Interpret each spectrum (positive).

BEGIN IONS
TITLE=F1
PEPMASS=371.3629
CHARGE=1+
67.0545 84 C5H7+
69.0702 179 C5H9+
72.0810 831 C4H10N+
81.0700 167 C6H9+
83.0856 106 C6H11+
90.0913 77 C4H12NO+
93.0699 77 C7H9+
95.0855 205 C7H11+
97.1012 91 C7H13+
107.0854 64 C8H11+
109.1012 131 C8H13+
121.1011 85
135.1167 127
325.2735 68
336.3259 999 C22H42NO+ (H2O + NH3 lost)
353.3526 954 C22H45N2O+ (H2O lost)
354.3365 190 C22H44NO2+ (NH3 lost)
371.3630 688 C22H47N2O2+ (precursor)
END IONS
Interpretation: Ion C22H47N2O2+, likely [M+H]+ of C22H46N2O2; structure open. (p = 0.94). Retention 5.3 min.
Chance of each structure for C22H46N2O2 [M+H]+: 0.12 CCCCCCC(O)CCCCCCCCCCC(=O)NCCCCN (in silico); 0.04 CCCCCCCCC(O)CCCCCCCCC(=O)NCCCCN (in silico); 0.03 CCCCCCCCCC(O)CCCCCCCC(=O)NCCCCN (in silico); 0.81 something else

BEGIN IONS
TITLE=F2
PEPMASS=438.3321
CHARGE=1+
95.0604 34
95.0856 21
110.0713 999 C5H8N3+
124.0393 51 C6H6NO2+
147.0441 28
156.0768 792 C6H10N3O2+
204.1019 34
374.3156 43 C23H40N3O+ (CH2O2 + H2O lost)
420.3220 260 C24H42N3O3+ (H2O lost)
438.3334 161 C24H44N3O4+ (precursor)
END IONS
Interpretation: Ion C24H44N3O4+, likely [M+H]+ of C24H43N3O4; structure open. (p = 0.99). Retention 5.1 min.

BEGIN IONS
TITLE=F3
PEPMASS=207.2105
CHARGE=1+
55.0547 69 C4H7+
67.0545 615 C5H7+
69.0702 149 C5H9+
79.0543 42 C6H7+
81.0700 929 C6H9+
83.0856 74 C6H11+
93.0699 53 C7H9+
95.0855 999 C7H11+
97.1011 44 C7H13+
107.0855 46 C8H11+
109.1011 619 C8H13+ (C7H14 lost)
123.1167 330 C9H15+ (C6H12 lost)
133.1010 48
137.1323 155 C10H17+ (C5H10 lost)
147.1167 73
151.1480 75 C11H19+ (C4H8 lost)
189.1636 92
207.2105 236 C15H27+ (precursor)
END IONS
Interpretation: The ion is C15H27+. (p = 1.00). Retention 5.3 min.

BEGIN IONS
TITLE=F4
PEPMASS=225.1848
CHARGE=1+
55.0547 362 C4H7+
67.0545 221 C5H7+
69.0702 628 C5H9+
81.0700 518 C6H9+
83.0856 498 C6H11+
93.0700 234 C7H9+
95.0856 689 C7H11+
97.1012 610 C7H13+
107.0855 272 C8H11+
109.1012 642 C8H13+
111.1168 198 C8H15+
119.0855 307 C9H11+
123.1168 304 C9H15+
133.1011 507
147.1167 333 C11H15+ (C3H10O2 lost)
165.1638 351 C12H21+ (C2H4O2 lost)
189.1637 999 C14H21+ (2 H2O lost)
207.1742 461 C14H23O+ (H2O lost)
END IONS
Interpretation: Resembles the [M+H-H2O]+ spectrum of 16-hydroxypalmitic acid (O=C(O)CCCCCCCCCCCCCCCO, m/z 255.2319); the precursor differs by -C2H6. That gives C14H25O2+. The link is tentative. Retention 5.1 min.

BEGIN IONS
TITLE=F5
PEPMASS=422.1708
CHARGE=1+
67.0546 31
81.0701 49 C6H9+
93.0699 22
95.0855 46 C7H11+
107.0855 21
109.1011 32
121.1012 29
206.0841 35
263.0815 999 C16H11N2O2+
281.0920 513 C16H13N2O3+
309.0869 824 C17H13N2O4+
376.1655 122 C22H22N3O3+ (CH2O2 lost)
386.3137 60
404.1612 37
404.3235 41
422.1710 442 C23H24N3O5+ (precursor)
END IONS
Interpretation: Ion C23H24N3O5+, likely [M+H]+ of C23H23N3O5; structure open. (p = 0.77). Retention 5.2 min.

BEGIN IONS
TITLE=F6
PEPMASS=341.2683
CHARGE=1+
67.0545 316 C5H7+
69.0702 161
81.0700 661 C6H9+
83.0856 238 C6H11+
85.0648 109 C5H9O+
93.0699 126 C7H9+
95.0855 999 C7H11+
97.1011 155 C7H13+
107.0855 124 C8H11+
109.1012 531 C8H13+
121.1011 191
123.1167 183 C9H15+
135.1166 181
137.1324 110 C10H17+
161.1324 212 C12H17+
277.2526 144
295.2630 430
305.2473 126 C20H33O2+ (2 H2O lost)
END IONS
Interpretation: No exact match. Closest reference: FA 20:2 ([M+H]+ 309.2788), shifted by +31.9898 (+O2). That gives C20H36O4 ([M+H]+). Probably two more oxygens; the site is not known. The formula is firmer than the structure. Retention 5.2 min.

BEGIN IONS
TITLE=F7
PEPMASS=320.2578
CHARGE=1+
62.0604 999 C2H8NO+
67.0545 93 C5H7+
81.0700 170 C6H9+
93.0699 119 C7H9+
95.0855 154 C7H11+
107.0855 98 C8H11+
109.1012 84 C8H13+
119.0855 93 C9H11+
121.1011 153
133.1011 96 C10H13+
135.1167 167
147.1168 93 C11H15+
149.1323 133 C11H17+
161.1323 111 C12H17+
175.1482 163 C13H19+
241.1945 105 C18H25+ (C2H9NO2 lost)
259.2055 166 C18H27O+ (C2H7NO lost)
320.2595 443 C20H34NO2+ (precursor)
END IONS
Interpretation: Fragments are those of a N-acylethanolamine. Mass fits NAE 18:4, C20H33NO2, as [M+H]+. Retention 5.3 min.

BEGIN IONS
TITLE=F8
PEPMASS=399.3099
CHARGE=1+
67.0546 426 C5H7+
69.0702 310 C5H9+
81.0700 892 C6H9+
83.0856 308 C6H11+
93.0699 277 C7H9+
95.0855 999 C7H11+
97.1012 293 C7H13+
107.0855 317 C8H11+
109.1012 543 C8H13+
121.1011 451
123.1168 262 C9H15+
133.1011 206 C10H13+
135.1167 340
149.1323 197 C11H17+
172.1331 197
345.2786 437 C23H37O2+ (3 H2O lost)
363.2892 244 C23H39O3+ (2 H2O lost)
399.3099 258 C23H43O5+ (precursor)
END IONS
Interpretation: Best ion formula, uncertain: C23H43O5+. Another ion of the same compound would help confirm this. (p = 0.79). Retention 5.3 min.

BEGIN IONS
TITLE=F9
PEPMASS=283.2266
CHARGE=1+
55.0547 438 C4H7+
67.0546 638 C5H7+
69.0702 850 C5H9+
81.0700 962 C6H9+
83.0856 621 C6H11+
87.0441 386 C4H7O2+
93.0699 726 C7H9+
95.0855 999 C7H11+
97.0648 395 C6H9O+
97.1012 673 C7H13+
107.0855 648 C8H11+
109.1012 563 C8H13+
113.0596 900 C6H9O2+
121.1011 752
135.1167 486
149.0960 350 C10H13O+
247.2054 312
265.2162 752
END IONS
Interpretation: Level 3: related to FA 18:2, with +O -CH2 (+1.9793 Da). Likely C17H30O3, observed as [M+H]+. The scaffold is a hypothesis. Retention 5.0 min.

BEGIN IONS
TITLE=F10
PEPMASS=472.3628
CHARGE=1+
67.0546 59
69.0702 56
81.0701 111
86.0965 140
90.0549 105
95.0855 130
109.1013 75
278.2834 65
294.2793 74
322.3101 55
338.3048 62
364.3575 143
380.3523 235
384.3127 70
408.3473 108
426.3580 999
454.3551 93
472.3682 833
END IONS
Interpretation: Not annotated. Retention 5.2 min.

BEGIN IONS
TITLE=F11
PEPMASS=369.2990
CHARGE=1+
55.0548 188 C4H7+
57.0704 374 C4H9+
67.0546 486 C5H7+
69.0702 361 C5H9+
72.0811 365
81.0700 918 C6H9+
83.0857 354 C6H11+
93.0699 284 C7H9+
95.0855 999 C7H11+
97.1012 360 C7H13+
107.0855 273 C8H11+
109.1012 659 C8H13+
121.1012 421
123.1168 319 C9H15+
135.1168 287
323.2943 253 C21H39O2+ (CH2O2 lost)
334.3104 404
351.3369 411
END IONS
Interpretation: The ion is C22H41O4+. (p = 0.99). Retention 5.1 min.

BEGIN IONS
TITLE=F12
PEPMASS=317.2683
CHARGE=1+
67.0546 337 C5H7+
69.0702 234 C5H9+
79.0544 173 C6H7+
81.0700 539 C6H9+
83.0857 227 C6H11+
93.0699 357 C7H9+
95.0855 509 C7H11+
97.1012 215 C7H13+
107.0856 317 C8H11+
109.1012 289 C8H13+
119.0856 159 C9H11+
121.1011 999
123.1166 160 C9H15+
133.1011 198 C10H13+
135.1167 752
147.1168 159 C11H15+
149.1325 274 C11H17+
299.2724 243
END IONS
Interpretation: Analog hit: MG 16:1 | [M+H]+ | delta -12.0000 | -C. Likely C18H36O4, observed as [M+H]+. The link is tentative. Retention 5.1 min.

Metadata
Source given for the study: environmental samples
Instrument: Q Exactive
Method: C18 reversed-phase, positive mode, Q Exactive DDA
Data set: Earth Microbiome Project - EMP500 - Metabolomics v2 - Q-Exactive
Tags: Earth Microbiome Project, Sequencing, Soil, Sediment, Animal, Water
